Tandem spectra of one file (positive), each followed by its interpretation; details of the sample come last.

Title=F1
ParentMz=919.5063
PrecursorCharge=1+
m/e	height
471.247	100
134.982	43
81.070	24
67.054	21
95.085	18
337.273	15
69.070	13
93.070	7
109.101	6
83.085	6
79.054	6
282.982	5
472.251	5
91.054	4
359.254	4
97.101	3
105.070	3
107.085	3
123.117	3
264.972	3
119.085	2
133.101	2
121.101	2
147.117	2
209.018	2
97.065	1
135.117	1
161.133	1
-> The ion is C44H82NaO14P2+. Estimated probability 0.91. CE 27.5.
Peak assignments: 471.247 = C22H41NaO7P+; 359.254 = C21H36NaO3+; 337.273 = C21H37O3+; 134.982 = CH5NaO4P+; 109.101 = C8H13+; 95.085 = C7H11+; 93.070 = C7H9+; 91.054 = C7H7+; 83.085 = C6H11+; 81.070 = C6H9+; 79.054 = C6H7+; 69.070 = C5H9+; 67.054 = C5H7+

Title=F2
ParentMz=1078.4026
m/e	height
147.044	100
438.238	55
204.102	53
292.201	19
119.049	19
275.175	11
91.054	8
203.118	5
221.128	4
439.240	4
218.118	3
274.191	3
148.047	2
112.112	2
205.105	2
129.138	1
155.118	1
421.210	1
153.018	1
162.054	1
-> Unknown. CE 27.5.

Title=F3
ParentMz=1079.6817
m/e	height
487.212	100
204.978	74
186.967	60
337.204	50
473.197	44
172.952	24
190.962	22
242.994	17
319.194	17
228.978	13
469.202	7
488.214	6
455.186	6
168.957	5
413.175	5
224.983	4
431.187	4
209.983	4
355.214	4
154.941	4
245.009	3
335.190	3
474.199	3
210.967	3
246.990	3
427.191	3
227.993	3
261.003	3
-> Unassigned. CE 27.5.

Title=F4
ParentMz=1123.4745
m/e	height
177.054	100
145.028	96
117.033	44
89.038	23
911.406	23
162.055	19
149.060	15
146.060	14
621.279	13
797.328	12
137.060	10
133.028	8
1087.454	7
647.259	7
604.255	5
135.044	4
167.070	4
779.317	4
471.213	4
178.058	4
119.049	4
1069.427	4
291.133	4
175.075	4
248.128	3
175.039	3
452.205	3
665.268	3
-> Not annotated. CE 27.5.

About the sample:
Source given for the study: Zea mays
Acquired on: Q Exactive
Dataset: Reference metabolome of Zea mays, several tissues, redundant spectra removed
